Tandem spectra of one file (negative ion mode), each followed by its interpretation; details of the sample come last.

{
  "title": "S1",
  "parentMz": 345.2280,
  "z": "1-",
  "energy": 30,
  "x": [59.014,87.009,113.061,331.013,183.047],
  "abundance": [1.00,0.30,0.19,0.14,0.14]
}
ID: The ion is C18H33O6-. (p = 0.99). tR 329 s.
Peaks:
  59.014: C2H3O2-
  87.009: C3H3O3-
  113.061: C6H9O2-

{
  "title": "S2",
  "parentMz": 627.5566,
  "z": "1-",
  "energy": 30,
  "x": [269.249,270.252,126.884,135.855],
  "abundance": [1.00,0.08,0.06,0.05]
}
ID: The ion is C38H75O6-. Likely class: Glycerolipids. (p = 0.96). tR 321 s.
Peaks:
  269.249: C17H33O2-

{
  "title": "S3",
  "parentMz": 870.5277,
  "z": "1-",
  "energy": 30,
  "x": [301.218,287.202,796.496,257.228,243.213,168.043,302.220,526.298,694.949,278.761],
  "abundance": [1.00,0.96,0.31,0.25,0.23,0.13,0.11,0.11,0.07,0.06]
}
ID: Lipid: PC 19:5_20:5 (C47H74NO8P, [M+CH3COO]-). Double-bond positions are not determined. tR 355 s.
Peaks:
  168.043: C4H11NO4P-
  257.228: C19H29-
  287.202: C19H27O2-
  301.218: C20H29O2-

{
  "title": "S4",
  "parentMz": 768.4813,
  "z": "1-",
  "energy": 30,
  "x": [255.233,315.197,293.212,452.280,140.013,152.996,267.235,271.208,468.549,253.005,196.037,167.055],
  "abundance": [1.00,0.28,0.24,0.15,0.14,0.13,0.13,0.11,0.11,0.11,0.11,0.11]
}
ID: Ion C41H71NO10P-, likely [M-H]- of C41H72NO10P; structure open. Likely class: Glycerophospholipids. (p = 0.96). tR 341 s.
Chance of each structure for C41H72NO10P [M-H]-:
  CCCCCCCCCCCCCCCC(=O)OCC(COP(=O)(O)OCCN)OC(=O)CCCC=CCC1C=CC(=O)C1C=CC(O)CCCCC: 0.19
  something else: 0.81
Peaks:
  140.013: C2H7NO4P-
  152.996: C3H6O5P-
  167.055: C5H11O6-
  196.037: C5H11NO5P-
  255.233: C16H31O2-
  271.208: C19H27O-
  293.212: C18H29O3-
  315.197: C20H27O3-
  452.280: C21H43NO7P-

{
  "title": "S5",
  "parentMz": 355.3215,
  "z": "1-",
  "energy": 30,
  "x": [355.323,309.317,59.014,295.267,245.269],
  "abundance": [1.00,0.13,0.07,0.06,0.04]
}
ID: The ion is C22H43O3-. Likely class: Fatty Acyls. (p = 0.99). tR 346 s.
Peaks:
  59.014: C2H3O2-
  309.317: C21H41O- loss of CH2O2
  355.323: C22H43O3- (precursor)

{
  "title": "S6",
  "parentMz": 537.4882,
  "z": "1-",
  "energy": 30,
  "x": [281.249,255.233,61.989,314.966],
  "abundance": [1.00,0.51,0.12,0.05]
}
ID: The ion is C34H65O4-. Likely class: Fatty Acyls. (p = 0.99). tR 297 s.
Peaks:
  255.233: C16H31O2-
  281.249: C18H33O2-

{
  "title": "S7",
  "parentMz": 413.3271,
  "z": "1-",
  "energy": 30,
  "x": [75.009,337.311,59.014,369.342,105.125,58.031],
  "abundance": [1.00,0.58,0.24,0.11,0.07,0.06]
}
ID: Best ion formula, uncertain: C24H45O5-. (p = 0.63). tR 328 s.
Peaks:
  59.014: C2H3O2-
  75.009: C2H3O3-
  337.311: C22H41O2- loss of C2H4O3

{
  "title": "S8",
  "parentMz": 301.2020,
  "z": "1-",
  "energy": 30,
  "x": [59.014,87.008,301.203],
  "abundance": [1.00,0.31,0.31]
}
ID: The ion is C16H29O5-. (p = 0.93). tR 340 s.
Peaks:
  59.014: C2H3O2-
  87.008: C3H3O3-
  301.203: C16H29O5- (precursor)

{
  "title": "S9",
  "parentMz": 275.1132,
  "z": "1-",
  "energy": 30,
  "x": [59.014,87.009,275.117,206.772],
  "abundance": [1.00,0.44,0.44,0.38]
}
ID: The ion is C12H19O7-. (p = 0.91). tR 353 s.
Peaks:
  59.014: C2H3O2-
  87.009: C3H3O3- loss of C9H16O4
  275.117: C12H19O7- (precursor)

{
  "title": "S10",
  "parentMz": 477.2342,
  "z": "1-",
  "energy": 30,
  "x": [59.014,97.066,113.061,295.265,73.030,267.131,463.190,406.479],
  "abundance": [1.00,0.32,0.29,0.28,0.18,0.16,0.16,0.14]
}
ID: The ion is C22H37O11-. (p = 0.96). tR 353 s.
Peaks:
  59.014: C2H3O2-
  73.030: C3H5O2-
  97.066: C6H9O-
  113.061: C6H9O2-

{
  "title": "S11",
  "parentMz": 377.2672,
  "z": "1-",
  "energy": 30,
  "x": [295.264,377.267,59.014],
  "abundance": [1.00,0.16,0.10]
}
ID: The ion is C21H38NaO4-. This ion alone may not settle the call. (p = 0.94). tR 348 s.
Peaks:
  59.014: C2H3O2-
  295.264: C19H35O2- loss of C2H3NaO2
  377.267: C21H38NaO4- (precursor)

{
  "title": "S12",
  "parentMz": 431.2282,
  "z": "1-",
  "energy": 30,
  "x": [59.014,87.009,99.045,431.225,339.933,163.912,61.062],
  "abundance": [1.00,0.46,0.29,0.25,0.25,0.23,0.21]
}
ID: The ion is C21H35O9-. (p = 0.98). tR 357 s.
Peaks:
  59.014: C2H3O2-
  87.009: C3H3O3-
  99.045: C5H7O2-
  431.225: C21H35O9- (precursor)

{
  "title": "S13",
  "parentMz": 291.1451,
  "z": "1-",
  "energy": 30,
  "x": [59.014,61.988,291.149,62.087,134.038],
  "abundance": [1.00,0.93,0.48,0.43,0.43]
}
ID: The ion is C13H23O7-. This ion alone may not settle the call. (p = 0.93). tR 349 s.
Peaks:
  59.014: C2H3O2-
  134.038: C8H6O2-•

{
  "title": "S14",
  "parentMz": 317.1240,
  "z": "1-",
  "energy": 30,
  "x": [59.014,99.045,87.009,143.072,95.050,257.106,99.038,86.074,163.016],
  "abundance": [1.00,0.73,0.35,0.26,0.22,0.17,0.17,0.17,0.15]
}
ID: The ion is C14H21O8-. (p = 0.94). tR 356 s.
Peaks:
  59.014: C2H3O2-
  87.009: C3H3O3-
  95.050: C6H7O-
  99.045: C5H7O2-
  143.072: C7H11O3- loss of C7H10O5

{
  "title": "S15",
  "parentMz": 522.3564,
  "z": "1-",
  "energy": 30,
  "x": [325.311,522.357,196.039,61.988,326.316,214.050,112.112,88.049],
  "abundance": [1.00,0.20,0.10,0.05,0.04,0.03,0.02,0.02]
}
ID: [M-H]- of LPE 21:0, C26H54NO7P (rule-based lipid annotation). The spectrum gives chain length, not branching or attachment site. tR 345 s.
Peaks:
  196.039: C5H11NO5P-
  325.311: C21H41O2- loss of C5H12NO5P
  522.357: C26H53NO7P- (precursor)

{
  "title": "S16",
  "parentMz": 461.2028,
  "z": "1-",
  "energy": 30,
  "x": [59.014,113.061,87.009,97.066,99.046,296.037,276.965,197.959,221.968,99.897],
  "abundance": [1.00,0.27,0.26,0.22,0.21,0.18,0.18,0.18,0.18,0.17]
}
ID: The ion is C21H33O11-. (p = 0.99). tR 347 s.
Peaks:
  59.014: C2H3O2-
  87.009: C3H3O3-
  97.066: C6H9O-
  99.046: C5H7O2-
  113.061: C6H9O2-

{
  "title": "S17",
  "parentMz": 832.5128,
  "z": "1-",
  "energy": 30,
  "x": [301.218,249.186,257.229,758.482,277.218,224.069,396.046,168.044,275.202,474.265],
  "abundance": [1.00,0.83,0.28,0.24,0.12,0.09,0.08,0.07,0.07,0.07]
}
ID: Ion C46H75NO10P-, likely [M+CH3COO]- of C44H72NO8P; structure open. Likely class: Glycerophospholipids. (p = 0.98). tR 346 s.
Peaks:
  224.069: C7H15NO5P-
  249.186: C16H25O2-
  275.202: C18H27O2-
  301.218: C20H29O2-

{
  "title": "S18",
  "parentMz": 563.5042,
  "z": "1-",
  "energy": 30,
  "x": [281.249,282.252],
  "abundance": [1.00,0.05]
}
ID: The ion is C36H67O4-. Likely class: Fatty Acyls. (p = 0.99). tR 299 s.
Peaks:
  281.249: C18H33O2-

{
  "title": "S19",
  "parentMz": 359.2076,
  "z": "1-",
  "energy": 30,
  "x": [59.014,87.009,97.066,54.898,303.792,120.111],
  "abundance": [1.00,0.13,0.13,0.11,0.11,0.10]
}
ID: The ion is C18H31O7-. (p = 0.98). tR 320 s.
Peaks:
  59.014: C2H3O2-
  87.009: C3H3O3-
  97.066: C6H9O-

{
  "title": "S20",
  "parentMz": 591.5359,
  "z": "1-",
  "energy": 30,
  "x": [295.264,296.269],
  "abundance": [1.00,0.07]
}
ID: The ion is C38H71O4-. (p = 0.91). tR 350 s.
Peaks:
  295.264: C19H35O2-

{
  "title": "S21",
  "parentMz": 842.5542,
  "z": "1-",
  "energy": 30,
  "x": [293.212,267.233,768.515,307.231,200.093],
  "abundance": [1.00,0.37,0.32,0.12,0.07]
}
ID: The ion is C45H81NO11P-. Likely class: Glycerophospholipids. (p = 0.91). tR 346 s.
Peaks:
  200.093: C9H14NO4-
  267.233: C17H31O2-
  293.212: C18H29O3-
  307.231: C22H29N-•

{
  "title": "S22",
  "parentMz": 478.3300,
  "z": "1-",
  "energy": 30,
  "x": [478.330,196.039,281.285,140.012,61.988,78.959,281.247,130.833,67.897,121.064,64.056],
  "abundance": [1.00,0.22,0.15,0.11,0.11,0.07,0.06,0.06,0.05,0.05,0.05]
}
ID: The ion is C24H49NO6P-. Likely class: Glycerophospholipids. (p = 0.99). tR 302 s.
Peaks:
  78.959: O3P-
  140.012: C2H7NO4P-
  196.039: C5H11NO5P-
  281.285: C19H37O- loss of C5H12NO5P
  478.330: C24H49NO6P- (precursor)

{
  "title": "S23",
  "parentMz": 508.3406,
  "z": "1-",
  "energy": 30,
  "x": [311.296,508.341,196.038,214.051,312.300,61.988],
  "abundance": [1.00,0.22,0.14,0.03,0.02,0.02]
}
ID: Level 3: LPE 20:0 | C25H52NO7P | [M-H]-. tR 307 s.
Peaks:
  196.038: C5H11NO5P-
  311.296: C20H39O2- loss of C5H12NO5P
  508.341: C25H51NO7P- (precursor)

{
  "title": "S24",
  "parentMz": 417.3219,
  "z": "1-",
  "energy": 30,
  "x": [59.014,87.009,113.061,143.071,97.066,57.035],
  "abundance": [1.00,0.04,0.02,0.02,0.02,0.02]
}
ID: The ion is C23H45O6-. (p = 0.97). tR 313 s.
Peaks:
  59.014: C2H3O2-
  87.009: C3H3O3-

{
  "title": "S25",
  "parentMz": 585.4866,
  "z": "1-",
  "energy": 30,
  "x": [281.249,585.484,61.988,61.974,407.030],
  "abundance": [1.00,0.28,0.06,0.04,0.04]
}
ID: The ion is C36H66NaO4-. This ion alone may not settle the call. (p = 0.97). tR 299 s.
Peaks:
  281.249: C18H33O2-
  585.484: C36H66NaO4- (precursor)

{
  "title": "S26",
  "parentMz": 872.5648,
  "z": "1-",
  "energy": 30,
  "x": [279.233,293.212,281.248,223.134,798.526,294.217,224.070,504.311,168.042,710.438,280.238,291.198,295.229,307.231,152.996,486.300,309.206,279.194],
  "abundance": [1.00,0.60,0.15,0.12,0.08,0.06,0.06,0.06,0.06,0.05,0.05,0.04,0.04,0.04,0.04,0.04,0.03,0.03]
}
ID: Best ion formula, uncertain: C46H83NO12P-. Likely class: Glycerophospholipids. (p = 0.63). tR 311 s.
Peaks:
  168.042: C4H11NO4P-
  223.134: C13H19O3-
  224.070: C7H15NO5P-
  279.233: C18H31O2-
  281.248: C18H33O2-
  293.212: C18H29O3-
  295.229: C18H31O3-
  504.311: C25H47NO7P-

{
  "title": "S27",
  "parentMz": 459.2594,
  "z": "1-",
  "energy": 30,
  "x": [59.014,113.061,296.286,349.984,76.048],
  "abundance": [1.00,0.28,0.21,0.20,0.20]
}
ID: The ion is C23H39O9-. (p = 0.90). tR 309 s.
Peaks:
  59.014: C2H3O2-
  113.061: C6H9O2-

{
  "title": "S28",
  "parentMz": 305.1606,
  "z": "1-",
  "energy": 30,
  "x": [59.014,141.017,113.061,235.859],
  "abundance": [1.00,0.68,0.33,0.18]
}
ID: The ion is C14H25O7-. This ion alone may not settle the call. (p = 0.93). tR 347 s.
Peaks:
  59.014: C2H3O2-
  113.061: C6H9O2- loss of C8H16O5

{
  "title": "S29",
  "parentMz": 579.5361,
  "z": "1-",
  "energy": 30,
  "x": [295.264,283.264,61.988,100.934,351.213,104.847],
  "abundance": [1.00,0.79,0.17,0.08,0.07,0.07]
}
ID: The ion is C37H71O4-. (p = 0.99). tR 350 s.
Peaks:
  283.264: C18H35O2-
  295.264: C19H35O2-

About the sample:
Organism or sample type: Caenorhabditis elegans
Acquired on: Thermo Orbitrap ID-X Tribrid
Preparation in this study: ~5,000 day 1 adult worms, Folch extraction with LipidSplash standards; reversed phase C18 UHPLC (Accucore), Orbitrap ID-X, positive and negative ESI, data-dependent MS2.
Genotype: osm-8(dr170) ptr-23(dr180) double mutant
Method: negative mode lipidomics, C18
Medium: NGM plates with OP50, 51 mM NaCl
Material: whole worms (day 1 adults)
Time: day 1 adult
Project: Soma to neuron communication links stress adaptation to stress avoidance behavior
